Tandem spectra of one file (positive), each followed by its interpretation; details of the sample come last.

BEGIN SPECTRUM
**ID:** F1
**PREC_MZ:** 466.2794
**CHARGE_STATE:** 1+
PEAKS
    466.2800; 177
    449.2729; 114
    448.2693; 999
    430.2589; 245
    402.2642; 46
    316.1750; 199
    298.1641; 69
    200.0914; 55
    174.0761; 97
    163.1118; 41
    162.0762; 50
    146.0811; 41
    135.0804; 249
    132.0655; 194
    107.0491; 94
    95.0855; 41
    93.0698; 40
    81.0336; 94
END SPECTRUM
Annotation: Composition C25H40NO7+; not identified further. It comes off at 3.4 min.
Peak formulas, by exact mass: 466.2800 C25H40NO7+ precursor; 448.2693 C25H38NO6+; 430.2589 C25H36NO5+; 402.2642 C24H36NO4+; 316.1750 C15H26NO6+; 298.1641 C15H24NO5+; 200.0914 C9H14NO4+; 174.0761 C7H12NO4+; 163.1118 C11H15O+; 162.0762 C6H12NO4+; 146.0811 C6H12NO3+; 135.0804 C9H11O+; 132.0655 C5H10NO3+; 107.0491 C7H7O+; 95.0855 C7H11+; 81.0336 C5H5O+

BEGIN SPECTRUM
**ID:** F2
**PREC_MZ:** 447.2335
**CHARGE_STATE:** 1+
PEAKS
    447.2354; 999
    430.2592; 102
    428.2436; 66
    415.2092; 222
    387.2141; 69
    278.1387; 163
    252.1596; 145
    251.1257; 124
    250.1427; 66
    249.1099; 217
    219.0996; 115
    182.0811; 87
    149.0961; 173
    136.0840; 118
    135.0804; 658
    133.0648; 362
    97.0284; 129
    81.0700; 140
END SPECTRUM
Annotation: Likely formula C23H36O7 ([M+Na]+, ion C23H36NaO7+). It comes off at 3.5 min.
Peak formulas, by exact mass: 447.2354 C23H36NaO7+ precursor; 415.2092 C22H32NaO6+; 387.2141 C21H32NaO5+; 251.1257 C12H20NaO4+; 249.1099 C12H18NaO4+; 219.0996 C11H16NaO3+; 149.0961 C10H13O+; 135.0804 C9H11O+; 133.0648 C9H9O+; 97.0284 C5H5O2+; 81.0700 C6H9+

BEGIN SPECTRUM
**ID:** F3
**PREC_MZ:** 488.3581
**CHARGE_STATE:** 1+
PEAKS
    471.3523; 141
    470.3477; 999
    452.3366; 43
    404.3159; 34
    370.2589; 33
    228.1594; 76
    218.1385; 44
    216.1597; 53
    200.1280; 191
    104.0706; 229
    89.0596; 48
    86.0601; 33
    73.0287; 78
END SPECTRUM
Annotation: Likely formula C26H49NO7 ([M+H]+, ion C26H50NO7+). It comes off at 3.5 min.
Peak formulas, by exact mass: 470.3477 C26H48NO6+; 452.3366 C26H46NO5+; 228.1594 C12H22NO3+; 218.1385 C10H20NO4+; 216.1597 C11H22NO3+; 200.1280 C10H18NO3+; 104.0706 C4H10NO2+; 73.0287 C3H5O2+

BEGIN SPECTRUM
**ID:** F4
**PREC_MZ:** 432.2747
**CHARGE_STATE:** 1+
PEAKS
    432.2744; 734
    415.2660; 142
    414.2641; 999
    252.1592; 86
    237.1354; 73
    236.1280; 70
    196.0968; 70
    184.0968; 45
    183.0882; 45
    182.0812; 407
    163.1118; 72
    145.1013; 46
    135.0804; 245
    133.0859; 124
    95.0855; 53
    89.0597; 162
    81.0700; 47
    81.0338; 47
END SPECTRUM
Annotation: Composition C25H38NO5+; not identified further. It comes off at 3.5 min.
Peak formulas, by exact mass: 432.2744 C25H38NO5+ precursor; 414.2641 C25H36NO4+; 252.1592 C14H22NO3+; 236.1280 C13H18NO3+; 196.0968 C10H14NO3+; 184.0968 C9H14NO3+; 182.0812 C9H12NO3+; 163.1118 C11H15O+; 145.1013 C11H13+; 135.0804 C9H11O+; 95.0855 C7H11+; 81.0700 C6H9+; 81.0338 C5H5O+

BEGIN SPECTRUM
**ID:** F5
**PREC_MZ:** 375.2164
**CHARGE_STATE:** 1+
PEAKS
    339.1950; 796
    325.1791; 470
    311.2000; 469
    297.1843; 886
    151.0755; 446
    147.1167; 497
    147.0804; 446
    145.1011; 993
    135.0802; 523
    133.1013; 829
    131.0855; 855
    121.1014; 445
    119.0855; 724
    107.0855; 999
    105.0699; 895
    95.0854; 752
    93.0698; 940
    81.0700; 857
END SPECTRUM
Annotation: Composition C22H31O5+; not identified further. It comes off at 3.5 min.
Peak formulas, by exact mass: 339.1950 C22H27O3+; 325.1791 C21H25O3+; 311.2000 C21H27O2+; 297.1843 C20H25O2+; 151.0755 C9H11O2+; 147.1167 C11H15+; 147.0804 C10H11O+; 145.1011 C11H13+; 135.0802 C9H11O+; 133.1013 C10H13+; 131.0855 C10H11+; 121.1014 C9H13+; 119.0855 C9H11+; 107.0855 C8H11+; 105.0699 C8H9+; 95.0854 C7H11+; 93.0698 C7H9+; 81.0700 C6H9+

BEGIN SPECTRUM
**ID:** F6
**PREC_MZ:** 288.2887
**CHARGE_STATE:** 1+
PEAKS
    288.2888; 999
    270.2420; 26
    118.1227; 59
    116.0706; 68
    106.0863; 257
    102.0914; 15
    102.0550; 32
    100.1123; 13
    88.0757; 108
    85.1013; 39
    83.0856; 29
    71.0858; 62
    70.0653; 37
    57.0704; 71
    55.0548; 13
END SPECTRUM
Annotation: Composition C17H38NO2+; not identified further. Class: Fatty Acyls. It comes off at 3.5 min.
Peak formulas, by exact mass: 288.2888 C17H38NO2+ precursor; 85.1013 C6H13+; 83.0856 C6H11+; 71.0858 C5H11+; 57.0704 C4H9+; 55.0548 C4H7+

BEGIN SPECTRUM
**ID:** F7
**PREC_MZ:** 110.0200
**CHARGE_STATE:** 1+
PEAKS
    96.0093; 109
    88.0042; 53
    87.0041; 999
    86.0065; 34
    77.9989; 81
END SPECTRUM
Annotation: No annotation. It comes off at 3.5 min.

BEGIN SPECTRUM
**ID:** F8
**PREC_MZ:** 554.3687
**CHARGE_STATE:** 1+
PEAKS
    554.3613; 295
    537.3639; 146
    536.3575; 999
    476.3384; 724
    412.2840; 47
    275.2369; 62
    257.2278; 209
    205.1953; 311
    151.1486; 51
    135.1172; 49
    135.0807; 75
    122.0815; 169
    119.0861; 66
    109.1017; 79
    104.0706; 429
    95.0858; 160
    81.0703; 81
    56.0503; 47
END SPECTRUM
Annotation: Composition C30H52NO8+; not identified further. It comes off at 3.6 min.
Peak formulas, by exact mass: 537.3639 C30H51NO7+•; 536.3575 C30H50NO7+; 476.3384 C28H46NO5+; 275.2369 C19H31O+; 205.1953 C15H25+; 151.1486 C11H19+; 135.1172 C10H15+; 135.0807 C9H11O+; 122.0815 C4H12NO3+; 119.0861 C9H11+; 109.1017 C8H13+; 104.0706 C4H10NO2+; 95.0858 C7H11+; 81.0703 C6H9+; 56.0503 C3H6N+

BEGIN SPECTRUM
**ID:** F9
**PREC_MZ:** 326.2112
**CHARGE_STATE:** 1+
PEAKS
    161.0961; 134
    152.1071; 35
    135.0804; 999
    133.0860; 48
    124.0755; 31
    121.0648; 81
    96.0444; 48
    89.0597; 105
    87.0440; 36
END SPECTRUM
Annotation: Composition C21H28NO2+; not identified further. It comes off at 3.6 min.
Peak formulas, by exact mass: 161.0961 C11H13O+; 135.0804 C9H11O+; 121.0648 C8H9O+; 96.0444 C5H6NO+

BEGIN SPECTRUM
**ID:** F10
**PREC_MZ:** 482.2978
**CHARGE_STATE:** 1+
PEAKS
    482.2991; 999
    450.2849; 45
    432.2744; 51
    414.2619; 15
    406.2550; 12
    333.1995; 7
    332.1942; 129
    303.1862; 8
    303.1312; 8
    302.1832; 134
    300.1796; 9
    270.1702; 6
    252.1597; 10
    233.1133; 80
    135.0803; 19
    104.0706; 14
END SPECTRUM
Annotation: No confident match or formula. It comes off at 3.6 min.

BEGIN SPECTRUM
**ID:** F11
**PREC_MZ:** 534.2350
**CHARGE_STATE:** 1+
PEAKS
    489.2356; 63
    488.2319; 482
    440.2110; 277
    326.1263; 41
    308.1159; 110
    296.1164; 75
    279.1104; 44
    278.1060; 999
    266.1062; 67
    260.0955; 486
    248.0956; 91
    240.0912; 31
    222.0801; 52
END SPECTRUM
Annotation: Unknown. It comes off at 3.6 min.

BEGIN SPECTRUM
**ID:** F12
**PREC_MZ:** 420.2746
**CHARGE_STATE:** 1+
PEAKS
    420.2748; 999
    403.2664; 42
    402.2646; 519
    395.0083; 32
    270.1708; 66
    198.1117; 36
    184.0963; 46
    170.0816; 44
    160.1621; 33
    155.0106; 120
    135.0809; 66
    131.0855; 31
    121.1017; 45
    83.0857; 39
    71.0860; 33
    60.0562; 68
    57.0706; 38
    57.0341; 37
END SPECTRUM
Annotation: Ion formula probably C24H38NO5+. It comes off at 3.6 min.
Peak formulas, by exact mass: 420.2748 C24H38NO5+ precursor; 402.2646 C24H36NO4+; 270.1708 C14H24NO4+; 198.1117 C10H16NO3+; 184.0963 C9H14NO3+; 170.0816 C8H12NO3+; 135.0809 C9H11O+; 131.0855 C10H11+; 121.1017 C9H13+; 83.0857 C6H11+; 71.0860 C5H11+; 57.0706 C4H9+; 57.0341 C3H5O+
Ranked candidates for C24H37NO5 [M+H]+: 12% Aspochalasin E, CC1=CC2C=C(C)C(C)C3C(CC(C)C)NC(=O)C23C(=O)CC(O)C(O)C(O)CC1; 3% COC(=O)C1CC23CN(C)CC(CC(O)C4=C2C1CC4)C31CCC(O)(C(C)C)OC1; 85% something else

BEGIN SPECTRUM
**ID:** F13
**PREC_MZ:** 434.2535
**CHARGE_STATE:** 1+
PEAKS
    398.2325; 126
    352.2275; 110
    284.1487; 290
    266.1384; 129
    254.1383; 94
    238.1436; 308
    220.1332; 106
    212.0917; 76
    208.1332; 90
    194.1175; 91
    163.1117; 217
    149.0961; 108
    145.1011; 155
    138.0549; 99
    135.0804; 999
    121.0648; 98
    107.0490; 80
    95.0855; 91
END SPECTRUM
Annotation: Likely formula C24H35NO6 ([M+H]+, ion C24H36NO6+). It comes off at 3.6 min.
Peak formulas, by exact mass: 398.2325 C24H32NO4+; 352.2275 C23H30NO2+; 284.1487 C14H22NO5+; 266.1384 C14H20NO4+; 254.1383 C13H20NO4+; 238.1436 C13H20NO3+; 220.1332 C13H18NO2+; 212.0917 C10H14NO4+; 208.1332 C12H18NO2+; 194.1175 C11H16NO2+; 163.1117 C11H15O+; 149.0961 C10H13O+; 145.1011 C11H13+; 138.0549 C7H8NO2+; 135.0804 C9H11O+; 121.0648 C8H9O+; 107.0490 C7H7O+; 95.0855 C7H11+

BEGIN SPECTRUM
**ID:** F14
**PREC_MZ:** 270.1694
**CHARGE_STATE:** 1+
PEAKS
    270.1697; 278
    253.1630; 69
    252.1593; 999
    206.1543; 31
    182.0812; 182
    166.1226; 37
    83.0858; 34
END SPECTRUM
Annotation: Composition C14H24NO4+; not identified further. It comes off at 3.6 min.
Peak formulas, by exact mass: 270.1697 C14H24NO4+ precursor; 252.1593 C14H22NO3+; 182.0812 C9H12NO3+

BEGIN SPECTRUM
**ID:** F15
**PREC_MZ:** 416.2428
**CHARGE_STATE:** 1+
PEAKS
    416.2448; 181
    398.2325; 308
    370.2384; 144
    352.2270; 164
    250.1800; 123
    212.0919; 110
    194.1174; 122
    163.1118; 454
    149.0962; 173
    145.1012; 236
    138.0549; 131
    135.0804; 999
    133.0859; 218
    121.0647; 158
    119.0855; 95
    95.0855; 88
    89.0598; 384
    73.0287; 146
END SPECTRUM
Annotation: Likely formula C24H33NO5 ([M+H]+, ion C24H34NO5+). It comes off at 3.6 min.
Peak formulas, by exact mass: 416.2448 C24H34NO5+ precursor; 398.2325 C24H32NO4+; 370.2384 C23H32NO3+; 352.2270 C23H30NO2+; 250.1800 C15H24NO2+; 212.0919 C10H14NO4+; 194.1174 C11H16NO2+; 163.1118 C11H15O+; 149.0962 C10H13O+; 145.1012 C11H13+; 138.0549 C7H8NO2+; 135.0804 C9H11O+; 121.0647 C8H9O+; 119.0855 C9H11+; 95.0855 C7H11+; 73.0287 C3H5O2+

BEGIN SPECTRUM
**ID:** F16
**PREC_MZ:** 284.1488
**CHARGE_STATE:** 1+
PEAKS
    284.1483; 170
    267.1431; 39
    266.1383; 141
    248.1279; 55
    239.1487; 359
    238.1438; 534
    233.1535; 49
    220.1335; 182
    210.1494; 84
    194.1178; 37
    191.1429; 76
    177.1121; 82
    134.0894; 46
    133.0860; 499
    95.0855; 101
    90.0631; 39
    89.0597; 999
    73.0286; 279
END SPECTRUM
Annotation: Ion formula probably C14H22NO5+. Possibly an in-source product of F13. It comes off at 3.6 min.
Peak formulas, by exact mass: 284.1483 C14H22NO5+ precursor; 266.1383 C14H20NO4+; 248.1279 C14H18NO3+; 238.1438 C13H20NO3+; 220.1335 C13H18NO2+; 210.1494 C12H20NO2+; 191.1429 C13H19O+; 177.1121 C8H17O4+; 133.0860 C6H13O3+; 95.0855 C7H11+; 89.0597 C4H9O2+; 73.0286 C3H5O2+

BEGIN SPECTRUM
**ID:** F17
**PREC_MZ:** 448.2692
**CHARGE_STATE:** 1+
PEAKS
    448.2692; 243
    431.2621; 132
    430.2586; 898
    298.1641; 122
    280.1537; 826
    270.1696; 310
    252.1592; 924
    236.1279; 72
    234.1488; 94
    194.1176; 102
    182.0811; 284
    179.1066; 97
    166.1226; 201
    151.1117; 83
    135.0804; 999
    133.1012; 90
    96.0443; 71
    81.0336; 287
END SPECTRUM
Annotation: Likely formula C25H37NO6 ([M+H]+, ion C25H38NO6+). It comes off at 3.6 min.
Peak formulas, by exact mass: 448.2692 C25H38NO6+ precursor; 430.2586 C25H36NO5+; 298.1641 C15H24NO5+; 280.1537 C15H22NO4+; 270.1696 C14H24NO4+; 252.1592 C14H22NO3+; 236.1279 C13H18NO3+; 234.1488 C14H20NO2+; 194.1176 C11H16NO2+; 182.0811 C9H12NO3+; 179.1066 C11H15O2+; 166.1226 C10H16NO+; 151.1117 C10H15O+; 135.0804 C9H11O+; 133.1012 C10H13+; 96.0443 C5H6NO+; 81.0336 C5H5O+

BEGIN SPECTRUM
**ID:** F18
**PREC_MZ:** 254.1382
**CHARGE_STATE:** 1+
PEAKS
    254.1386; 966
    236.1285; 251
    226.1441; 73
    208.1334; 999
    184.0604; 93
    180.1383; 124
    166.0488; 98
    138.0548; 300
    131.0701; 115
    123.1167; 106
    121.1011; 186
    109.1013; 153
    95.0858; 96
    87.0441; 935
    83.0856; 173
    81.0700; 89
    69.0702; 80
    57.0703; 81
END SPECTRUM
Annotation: Likely formula C13H19NO4 ([M+H]+, ion C13H20NO4+). It comes off at 3.6 min.
Peak formulas, by exact mass: 254.1386 C13H20NO4+ precursor; 236.1285 C13H18NO3+; 226.1441 C12H20NO3+; 208.1334 C12H18NO2+; 184.0604 C8H10NO4+; 180.1383 C11H18NO+; 138.0548 C7H8NO2+; 131.0701 C6H11O3+; 123.1167 C9H15+; 121.1011 C9H13+; 109.1013 C8H13+; 95.0858 C7H11+; 87.0441 C4H7O2+; 83.0856 C6H11+; 81.0700 C6H9+; 69.0702 C5H9+; 57.0703 C4H9+

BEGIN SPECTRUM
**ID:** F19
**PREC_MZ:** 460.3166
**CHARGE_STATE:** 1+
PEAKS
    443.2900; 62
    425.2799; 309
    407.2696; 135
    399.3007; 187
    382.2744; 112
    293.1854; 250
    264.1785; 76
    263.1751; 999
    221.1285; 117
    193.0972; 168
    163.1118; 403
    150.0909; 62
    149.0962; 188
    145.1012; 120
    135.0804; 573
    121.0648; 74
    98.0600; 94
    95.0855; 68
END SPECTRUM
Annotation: Ion formula probably C26H42N3O4+. It comes off at 3.7 min.
Peak formulas, by exact mass: 443.2900 C26H39N2O4+; 425.2799 C26H37N2O3+; 407.2696 C26H35N2O2+; 399.3007 C25H39N2O2+; 382.2744 C25H36NO2+; 293.1854 C16H25N2O3+; 263.1751 C15H23N2O2+; 221.1285 C12H17N2O2+; 193.0972 C10H13N2O2+; 163.1118 C11H15O+; 150.0909 C9H12NO+; 149.0962 C10H13O+; 145.1012 C11H13+; 135.0804 C9H11O+; 121.0648 C8H9O+; 98.0600 C5H8NO+; 95.0855 C7H11+

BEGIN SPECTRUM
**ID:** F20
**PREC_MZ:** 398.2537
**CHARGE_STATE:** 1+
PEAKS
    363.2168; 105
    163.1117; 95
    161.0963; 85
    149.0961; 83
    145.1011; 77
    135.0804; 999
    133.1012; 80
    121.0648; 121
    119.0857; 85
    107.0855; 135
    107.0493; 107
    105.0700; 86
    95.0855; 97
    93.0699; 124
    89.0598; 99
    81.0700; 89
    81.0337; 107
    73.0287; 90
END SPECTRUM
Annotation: Likely formula C21H32O6 ([M+NH4]+, ion C21H36NO6+). It comes off at 3.7 min.
Peak formulas, by exact mass: 363.2168 C21H31O5+; 163.1117 C11H15O+; 161.0963 C11H13O+; 149.0961 C10H13O+; 145.1011 C11H13+; 135.0804 C9H11O+; 133.1012 C10H13+; 121.0648 C8H9O+; 119.0857 C9H11+; 107.0855 C8H11+; 107.0493 C7H7O+; 105.0700 C8H9+; 95.0855 C7H11+; 93.0699 C7H9+; 81.0700 C6H9+; 81.0337 C5H5O+; 73.0287 C3H5O2+

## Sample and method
Source given for the study: environmental samples
Acquired on: Q Exactive
Preparation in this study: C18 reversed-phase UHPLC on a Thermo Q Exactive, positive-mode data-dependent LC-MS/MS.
Study design: Untargeted LC-MS/MS metabolomics of environmental samples from the Earth Microbiome Project 500 (EMP500) sample set. The runs are samples spread over plates, plus blanks, washes and standard mixes.
Method: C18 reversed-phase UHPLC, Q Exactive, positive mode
Study: EMP 500 Metabolomics
Accession: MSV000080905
